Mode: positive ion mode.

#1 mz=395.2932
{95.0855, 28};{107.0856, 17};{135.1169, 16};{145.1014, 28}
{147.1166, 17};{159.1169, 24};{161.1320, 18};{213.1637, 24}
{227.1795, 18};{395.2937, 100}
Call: Composition C27H39O2+; not identified further. Likely class: Steroids and steroid derivatives. Estimated probability 0.99. Observed at 6.8 min.
Peak assignments: 395.2937 = C27H39O2+ precursor | 227.1795 = C17H23+ | 213.1637 = C16H21+ | 161.1320 = C12H17+ | 159.1169 = C12H15+ | 147.1166 = C11H15+ | 145.1014 = C11H13+ | 135.1169 = C10H15+ | 107.0856 = C8H11+ | 95.0855 = C7H11+

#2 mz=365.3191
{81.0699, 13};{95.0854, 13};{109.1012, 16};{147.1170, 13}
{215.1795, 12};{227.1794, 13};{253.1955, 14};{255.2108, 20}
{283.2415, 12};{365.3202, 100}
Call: Composition C27H41+; not identified further. Likely class: Steroids and steroid derivatives. Estimated probability 0.99. Observed at 6.9 min.
Peak assignments: 365.3202 = C27H41+ precursor | 283.2415 = C21H31+ (loss of C6H10) | 255.2108 = C19H27+ | 253.1955 = C19H25+ | 227.1794 = C17H23+ | 215.1795 = C16H23+ | 147.1170 = C11H15+ | 109.1012 = C8H13+ | 95.0854 = C7H11+ | 81.0699 = C6H9+

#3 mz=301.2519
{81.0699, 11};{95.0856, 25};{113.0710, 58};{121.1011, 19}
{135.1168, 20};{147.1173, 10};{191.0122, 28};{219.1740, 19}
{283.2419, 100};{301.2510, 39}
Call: Composition C21H33O+; not identified further. Likely class: Steroids and steroid derivatives. Estimated probability 1.00. Observed at 7.5 min.
Structure candidates, most likely first: CC(=O)C1CCC2C3CC=C4CCCCC4(C)C3CCC12C as [M+H]+ (0.07) | 3alpha-hydroxy-5alpha-pregnan-20-one, CC(=O)C1CCC2C3CCC4CC(O)CCC4(C)C3CCC12C as [M+H-H2O]+ (0.05) | not listed (0.88)
Peak assignments: 301.2510 = C21H33O+ precursor | 283.2419 = C21H31+ (loss of H2O) | 219.1740 = C15H23O+ (loss of C6H10) | 147.1173 = C11H15+ | 135.1168 = C10H15+ | 121.1011 = C9H13+ | 95.0856 = C7H11+ | 81.0699 = C6H9+

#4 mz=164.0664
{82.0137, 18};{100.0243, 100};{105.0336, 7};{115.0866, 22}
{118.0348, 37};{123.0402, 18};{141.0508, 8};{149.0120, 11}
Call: No confident match or formula. Observed at 6.8 min.

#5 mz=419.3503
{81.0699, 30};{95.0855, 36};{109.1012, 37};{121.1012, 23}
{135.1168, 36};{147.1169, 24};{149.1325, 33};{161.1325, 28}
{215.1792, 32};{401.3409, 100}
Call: Level 3: related to the [M+H-H2O]+ ion of 5beta-Cholestane-3alpha,7alpha,26-triol, CC(CO)CCCC(C)C1CCC2C3C(O)CC4CC(O)CCC4(C)C3CCC12C, with +O (+15.9949 Da). Ion formula C27H47O3+. Suggests an extra oxygen (hydroxylated or oxidized form). The link is tentative. Observed at 6.8 min.
Peak assignments: 401.3409 = C27H45O2+ (loss of H2O) | 215.1792 = C16H23+ | 161.1325 = C12H17+ | 149.1325 = C11H17+ | 147.1169 = C11H15+ | 135.1168 = C10H15+ | 121.1012 = C9H13+ | 109.1012 = C8H13+ | 95.0855 = C7H11+

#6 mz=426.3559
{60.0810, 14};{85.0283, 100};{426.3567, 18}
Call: Composition C25H48NO4+; not identified further. Likely class: Fatty Acyls. Estimated probability 1.00. Observed at 6.9 min.
Peak assignments: 426.3567 = C25H48NO4+ precursor | 85.0283 = C4H5O2+ | 60.0810 = C3H10N+

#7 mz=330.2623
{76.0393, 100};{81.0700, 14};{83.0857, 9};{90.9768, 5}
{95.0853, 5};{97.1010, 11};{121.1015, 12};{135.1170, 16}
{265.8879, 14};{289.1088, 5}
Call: Level 3: C18H35NO4 | [M+H]+ | 3-hydroxyhexadecanoyl glycine or isomer | CCCCCCCCCCCCCC(O)CC(=O)NCC(=O)O Chain, branch and double-bond positions are not determined. Class: Carboxylic acids and derivatives. Observed at 7.3 min.
Peak assignments: 135.1170 = C10H15+ | 121.1015 = C9H13+ | 97.1010 = C7H13+ | 95.0853 = C7H11+ | 83.0857 = C6H11+ | 81.0700 = C6H9+ | 76.0393 = C2H6NO2+

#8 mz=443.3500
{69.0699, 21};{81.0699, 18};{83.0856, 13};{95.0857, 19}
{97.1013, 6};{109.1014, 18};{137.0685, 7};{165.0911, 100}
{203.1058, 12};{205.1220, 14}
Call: Composition C29H47O3+; not identified further. Likely class: Prenol lipids. Estimated probability 1.00. Observed at 7.4 min.
Structure candidates, most likely first: 13'-carboxy-alpha-tocopherol, Cc1c(C)c2c(c(C)c1O)CCC(C)(CCCC(C)CCCC(C)CCCC(C)C(=O)O)O2 as [M+H-H2O]+ (0.17) | CC(C)=CCCC(C)=CCCC(C)=CCCC(C)(O)CCc1c(C)c(O)c(C)c(C)c1O as [M+H]+ (0.06) | CC(C=O)=CCCC(C)CCCC(C)CCCC1(C)CCc2c(C)c(O)c(C)c(C)c2O1 as [M+H]+ (in silico) (0.04) | not listed (0.73)
Peak assignments: 205.1220 = C13H17O2+ | 203.1058 = C13H15O2+ | 165.0911 = C10H13O2+ | 109.1014 = C8H13+ | 97.1013 = C7H13+ | 95.0857 = C7H11+ | 83.0856 = C6H11+ | 81.0699 = C6H9+ | 69.0699 = C5H9+

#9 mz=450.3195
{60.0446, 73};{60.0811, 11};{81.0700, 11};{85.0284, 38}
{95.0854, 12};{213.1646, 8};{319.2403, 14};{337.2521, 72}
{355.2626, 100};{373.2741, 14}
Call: Best ion formula, uncertain: C26H44NO5+. Likely class: Steroids and steroid derivatives. Estimated probability 0.78. Observed at 6.7 min.
Peak assignments: 373.2741 = C24H37O3+ (loss of C2H7NO2) | 355.2626 = C24H35O2+ (loss of C2H9NO3) | 337.2521 = C24H33O+ | 213.1646 = C16H21+ | 95.0854 = C7H11+ | 85.0284 = C4H5O2+ | 81.0700 = C6H9+

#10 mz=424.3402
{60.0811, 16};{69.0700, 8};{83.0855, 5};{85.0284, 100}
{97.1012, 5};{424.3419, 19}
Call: Composition C25H46NO4+; not identified further. Likely class: Fatty Acyls. Estimated probability 1.00. Observed at 6.5 min.
Peak assignments: 424.3419 = C25H46NO4+ precursor | 97.1012 = C7H13+ | 85.0284 = C4H5O2+ | 83.0855 = C6H11+ | 69.0700 = C5H9+ | 60.0811 = C3H10N+

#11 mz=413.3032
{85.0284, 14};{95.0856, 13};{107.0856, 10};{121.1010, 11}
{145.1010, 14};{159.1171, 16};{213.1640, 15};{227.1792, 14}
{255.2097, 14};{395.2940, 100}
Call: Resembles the [M+H-2H2O]+ spectrum of trihydroxycholestanoic acid (CC(CCCC(C)C1CCC2C3C(O)CC4CC(O)CCC4(C)C3CC(O)C12C)C(=O)O, m/z 415.3207); the precursor differs by -H2. That gives C27H41O3+. The scaffold is a hypothesis. Observed at 6.8 min.
Peak assignments: 395.2940 = C27H39O2+ (loss of H2O) | 255.2097 = C19H27+ | 227.1792 = C17H23+ | 213.1640 = C16H21+ | 159.1171 = C12H15+ | 145.1010 = C11H13+ | 121.1010 = C9H13+ | 107.0856 = C8H11+ | 95.0856 = C7H11+

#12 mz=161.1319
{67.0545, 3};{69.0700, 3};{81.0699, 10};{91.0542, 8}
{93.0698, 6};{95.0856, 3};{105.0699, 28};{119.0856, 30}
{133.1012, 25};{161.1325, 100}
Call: Composition C12H17+; not identified further. Estimated probability 0.99. Observed at 6.7 min.
Peak assignments: 161.1325 = C12H17+ precursor | 133.1012 = C10H13+ (loss of C2H4) | 119.0856 = C9H11+ (loss of C3H6) | 105.0699 = C8H9+ (loss of C4H8) | 95.0856 = C7H11+ (loss of C5H6) | 93.0698 = C7H9+ (loss of C5H8) | 91.0542 = C7H7+ (loss of C5H10) | 81.0699 = C6H9+ (loss of C6H8) | 69.0700 = C5H9+ (loss of C7H8) | 67.0545 = C5H7+ (loss of C7H10)

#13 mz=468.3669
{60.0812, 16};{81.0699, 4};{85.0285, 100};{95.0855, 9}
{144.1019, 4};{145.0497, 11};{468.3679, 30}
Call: Level 3: CAR 20:2;O | C27H49NO5 | [M+H]+. The places of the oxygens and of any double bond are not determined. Observed at 6.5 min.
Peak assignments: 468.3679 = C27H50NO5+ precursor | 145.0497 = C6H9O4+ | 144.1019 = C7H14NO2+ | 95.0855 = C7H11+ | 85.0285 = C4H5O2+ | 81.0699 = C6H9+ | 60.0812 = C3H10N+

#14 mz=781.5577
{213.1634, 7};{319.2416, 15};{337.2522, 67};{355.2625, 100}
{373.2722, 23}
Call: Composition C48H77O8+; not identified further. Likely class: Steroids and steroid derivatives. Estimated probability 1.00. Observed at 6.7 min.
Structure candidates for C24H38O4 [2M+H]+, most likely first: 12alpha-hydroxy-3-oxo-5beta-cholan-24-oate, CC(CCC(=O)O)C1CCC2C3CCC4CC(=O)CCC4(C)C3CC(O)C12C (0.30) | 7alpha-hydroxy-3-oxo-5beta-cholan-24-oate, CC(CCC(=O)O)C1CCC2C3C(O)CC4CC(=O)CCC4(C)C3CCC12C (0.21) | 6beta-Hydroxy-3-oxo-5beta-cholan-24-oic Acid, CC(CCC(=O)O)C1CCC2C3CC(O)C4CC(=O)CCC4(C)C3CCC12C (0.05) | not listed (0.44)
Peak assignments: 355.2625 = C24H35O2+ | 337.2522 = C24H33O+ | 319.2416 = C24H31+ | 213.1634 = C16H21+

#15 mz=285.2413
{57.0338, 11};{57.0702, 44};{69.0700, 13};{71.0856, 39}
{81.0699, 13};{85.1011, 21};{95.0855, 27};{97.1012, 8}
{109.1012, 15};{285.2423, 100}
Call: Composition C17H33O3+; not identified further. Likely class: Glycerolipids. Estimated probability 1.00. Observed at 6.8 min.
Peak assignments: 285.2423 = C17H33O3+ precursor | 109.1012 = C8H13+ | 97.1012 = C7H13+ | 95.0855 = C7H11+ | 85.1011 = C6H13+ | 81.0699 = C6H9+ | 71.0856 = C5H11+ | 69.0700 = C5H9+ | 57.0702 = C4H9+ | 57.0338 = C3H5O+

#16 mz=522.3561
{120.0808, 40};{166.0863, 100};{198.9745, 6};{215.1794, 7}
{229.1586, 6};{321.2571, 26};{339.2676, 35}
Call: Composition C33H48NO4+; not identified further. Likely class: Steroids and steroid derivatives. Estimated probability 1.00. Observed at 6.9 min.
Peak assignments: 339.2676 = C24H35O+ | 321.2571 = C24H33+ | 229.1586 = C16H21O+ | 215.1794 = C16H23+ | 166.0863 = C9H12NO2+ | 120.0808 = C8H10N+

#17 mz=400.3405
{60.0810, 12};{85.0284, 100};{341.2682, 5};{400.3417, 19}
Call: Composition C23H46NO4+; not identified further. Likely class: Fatty Acyls. Estimated probability 1.00. Observed at 6.7 min.
Peak assignments: 400.3417 = C23H46NO4+ precursor | 341.2682 = C20H37O4+ (loss of C3H9N) | 85.0284 = C4H5O2+ | 60.0810 = C3H10N+

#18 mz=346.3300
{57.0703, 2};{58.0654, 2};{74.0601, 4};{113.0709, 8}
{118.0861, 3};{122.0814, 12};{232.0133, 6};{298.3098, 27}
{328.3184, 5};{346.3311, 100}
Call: Composition C20H44NO3+; not identified further. Likely class: Organonitrogen compounds. Estimated probability 0.99. Observed at 6.5 min.
Structure candidates for C20H44NO3 [M]+, most likely first: CCCCCCCCCCCCCCCC[N+](O)(CCO)CCO (in silico) (0.14) | CCCCCCCCCCCCCCCC[N+](CO)(CO)CCO (in silico) (0.03) | not listed (0.83)
Peak assignments: 346.3311 = C20H44NO3+ precursor | 298.3098 = C19H40NO+ (loss of CH4O2) | 122.0814 = C4H12NO3+ | 118.0861 = C5H12NO2+ | 74.0601 = C3H8NO+ | 58.0654 = C3H8N+ | 57.0703 = C4H9+

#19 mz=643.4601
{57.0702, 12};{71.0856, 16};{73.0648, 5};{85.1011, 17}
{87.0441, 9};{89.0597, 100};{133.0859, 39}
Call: Composition C32H67O12+; not identified further. Likely class: Organooxygen compounds. Estimated probability 0.98. Observed at 7.2 min.
Peak assignments: 133.0859 = C6H13O3+ | 89.0597 = C4H9O2+ | 87.0441 = C4H7O2+ | 85.1011 = C6H13+ | 73.0648 = C4H9O+ | 71.0856 = C5H11+ | 57.0702 = C4H9+

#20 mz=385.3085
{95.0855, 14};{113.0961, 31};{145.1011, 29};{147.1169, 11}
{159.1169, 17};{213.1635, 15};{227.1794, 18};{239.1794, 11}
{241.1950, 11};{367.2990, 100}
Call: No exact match. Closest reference: Lithocholic acid, CC(CCC(=O)O)C1CCC2C3CCC4CC(O)CCC4(C)C3CCC12C ([M+H-2H2O]+ 341.2839), shifted by +44.0262 (+C2H4O). That gives C26H41O2+. The link is tentative. Observed at 6.8 min.
Peak assignments: 367.2990 = C26H39O+ (loss of H2O) | 241.1950 = C18H25+ | 227.1794 = C17H23+ | 213.1635 = C16H21+ | 159.1169 = C12H15+ | 147.1169 = C11H15+ | 145.1011 = C11H13+ | 95.0855 = C7H11+

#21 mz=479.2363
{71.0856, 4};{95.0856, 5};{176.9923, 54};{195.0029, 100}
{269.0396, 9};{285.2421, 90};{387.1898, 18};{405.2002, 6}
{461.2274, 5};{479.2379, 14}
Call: Lipid LPG 14:0 (C20H41O9P, [M+Na]+); chains and positions are not fixed. Estimated probability 0.90. Observed at 6.8 min.
Peak assignments: 479.2379 = C20H41NaO9P+ precursor | 461.2274 = C20H39NaO8P+ (loss of H2O) | 405.2002 = C17H35NaO7P+ (loss of C3H6O2) | 387.1898 = C17H33NaO6P+ (loss of C3H8O3) | 285.2421 = C17H33O3+ | 269.0396 = C6H15NaO8P+ | 195.0029 = C3H9NaO6P+ | 176.9923 = C3H7NaO5P+ | 95.0856 = C7H11+ | 71.0856 = C5H11+

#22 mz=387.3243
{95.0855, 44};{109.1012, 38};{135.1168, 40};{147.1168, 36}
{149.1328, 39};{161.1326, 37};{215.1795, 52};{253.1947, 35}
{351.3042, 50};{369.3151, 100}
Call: Composition C26H43O2+; not identified further. Likely class: Steroids and steroid derivatives. Estimated probability 1.00. Observed at 6.6 min.
Structure candidates for C26H42O2 [M+H]+, most likely first: CC(=O)CCCC(C)C1CCC2C3CC=C4CC(O)CCC4(C)C3CCC12C (0.08) | CCC(=O)CCC(C)C1CCC2C3CC=C4CC(O)CCC4(C)C3CCC12C (0.06) | not listed (0.86)
Peak assignments: 369.3151 = C26H41O+ (loss of H2O) | 351.3042 = C26H39+ (loss of 2 H2O) | 215.1795 = C16H23+ | 161.1326 = C12H17+ | 149.1328 = C11H17+ | 147.1168 = C11H15+ | 135.1168 = C10H15+ | 109.1012 = C8H13+ | 95.0855 = C7H11+

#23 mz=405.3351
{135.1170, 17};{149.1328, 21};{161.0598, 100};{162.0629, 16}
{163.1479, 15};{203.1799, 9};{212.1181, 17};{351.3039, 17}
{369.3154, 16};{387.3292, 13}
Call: Composition C26H45O3+; not identified further. Likely class: Steroids and steroid derivatives. Estimated probability 0.98. Observed at 6.6 min.
Structure candidates for C26H44O3 [M+H]+, most likely first: CC12CCC3C(CCC4CC(O)CCC43C)C1CCC2CCCC1(O)CCOC1 (0.07) | CC=C1C(O)C2C(CCC3(C)C(C(C)CCCO)CCC23)C2(C)CCC(O)CC12 (0.05) | not listed (0.88)
Peak assignments: 369.3154 = C26H41O+ (loss of 2 H2O) | 351.3039 = C26H39+ (loss of 3 H2O) | 203.1799 = C15H23+ | 163.1479 = C12H19+ | 161.0598 = C10H9O2+ | 149.1328 = C11H17+ | 135.1170 = C10H15+

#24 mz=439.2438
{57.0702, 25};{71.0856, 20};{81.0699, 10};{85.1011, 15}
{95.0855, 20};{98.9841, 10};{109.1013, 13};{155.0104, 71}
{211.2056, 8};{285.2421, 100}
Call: Composition C20H40O8P+; not identified further. Likely class: Glycerophospholipids. Estimated probability 0.97. Observed at 6.8 min.
Peak assignments: 285.2421 = C17H33O3+ | 211.2056 = C14H27O+ | 155.0104 = C3H8O5P+ | 109.1013 = C8H13+ | 98.9841 = H4O4P+ | 95.0855 = C7H11+ | 85.1011 = C6H13+ | 81.0699 = C6H9+ | 71.0856 = C5H11+ | 57.0702 = C4H9+

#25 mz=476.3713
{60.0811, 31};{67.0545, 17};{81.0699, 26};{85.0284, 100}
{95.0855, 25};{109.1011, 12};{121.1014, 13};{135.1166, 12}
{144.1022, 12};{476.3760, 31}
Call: Composition C29H50NO4+; not identified further. Likely class: Fatty Acyls. Estimated probability 1.00. Observed at 6.9 min.
Peak assignments: 476.3760 = C29H50NO4+ precursor | 144.1022 = C7H14NO2+ | 135.1166 = C10H15+ | 121.1014 = C9H13+ | 109.1011 = C8H13+ | 95.0855 = C7H11+ | 85.0284 = C4H5O2+ | 81.0699 = C6H9+ | 67.0545 = C5H7+ | 60.0811 = C3H10N+

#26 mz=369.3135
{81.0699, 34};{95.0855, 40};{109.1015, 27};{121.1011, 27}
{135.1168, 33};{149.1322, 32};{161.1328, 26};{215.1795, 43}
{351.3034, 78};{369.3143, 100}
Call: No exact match. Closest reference: Lithocholic acid, CC(CCC(=O)O)C1CCC2C3CCC4CC(O)CCC4(C)C3CCC12C ([M+H-2H2O]+ 341.2839), shifted by +28.0313 (+C2H4). Ion formula C26H41O+. Treat the relationship as a lead only. Observed at 6.5 min.
Peak assignments: 369.3143 = C26H41O+ precursor | 351.3034 = C26H39+ (loss of H2O) | 215.1795 = C16H23+ | 161.1328 = C12H17+ | 149.1322 = C11H17+ | 135.1168 = C10H15+ | 121.1011 = C9H13+ | 109.1015 = C8H13+ | 95.0855 = C7H11+ | 81.0699 = C6H9+

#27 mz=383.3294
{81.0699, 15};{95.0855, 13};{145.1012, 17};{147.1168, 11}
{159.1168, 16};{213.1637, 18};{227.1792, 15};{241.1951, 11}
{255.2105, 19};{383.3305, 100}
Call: Composition C27H43O+; not identified further. Likely class: Steroids and steroid derivatives. Estimated probability 1.00. Observed at 7.1 min.
Peak assignments: 383.3305 = C27H43O+ precursor | 255.2105 = C19H27+ | 241.1951 = C18H25+ | 227.1792 = C17H23+ | 213.1637 = C16H21+ | 159.1168 = C12H15+ | 147.1168 = C11H15+ | 145.1012 = C11H13+ | 95.0855 = C7H11+ | 81.0699 = C6H9+

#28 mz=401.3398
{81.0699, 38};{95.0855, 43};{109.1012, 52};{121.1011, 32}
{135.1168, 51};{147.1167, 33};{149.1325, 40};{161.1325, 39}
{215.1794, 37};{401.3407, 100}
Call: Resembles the [M+H-H2O]+ spectrum of 24(S)-hydroxycholesterol (CC(C)C(O)CCC(C)C1CCC2C3CC=C4CC(O)CCC4(C)C3CCC12C, m/z 385.3465); the precursor differs by +O. Ion formula C27H45O2+. Reads as an extra oxygen (hydroxylated or oxidized form). Treat the relationship as a lead only. Observed at 6.8 min.
Peak assignments: 401.3407 = C27H45O2+ precursor | 215.1794 = C16H23+ | 161.1325 = C12H17+ | 149.1325 = C11H17+ | 147.1167 = C11H15+ | 135.1168 = C10H15+ | 121.1011 = C9H13+ | 109.1012 = C8H13+ | 95.0855 = C7H11+ | 81.0699 = C6H9+

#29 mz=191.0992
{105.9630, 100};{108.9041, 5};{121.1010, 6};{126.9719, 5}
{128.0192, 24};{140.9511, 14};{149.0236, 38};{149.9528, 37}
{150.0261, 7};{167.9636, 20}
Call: Unknown. Observed at 7.5 min.

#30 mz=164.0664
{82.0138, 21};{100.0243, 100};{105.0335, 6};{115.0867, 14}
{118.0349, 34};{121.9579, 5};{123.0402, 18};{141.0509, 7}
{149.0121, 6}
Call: Unassigned. Observed at 6.6 min.

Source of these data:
Species: Canis lupus
Acquired on: Q Exactive
Preparation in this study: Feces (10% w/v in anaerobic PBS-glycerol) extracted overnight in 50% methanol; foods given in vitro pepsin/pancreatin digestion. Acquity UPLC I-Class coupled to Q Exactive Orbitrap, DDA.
Material: feces
Extract: 50% methanol
Method: LC-MS/MS, Q Exactive, DDA
Dataset: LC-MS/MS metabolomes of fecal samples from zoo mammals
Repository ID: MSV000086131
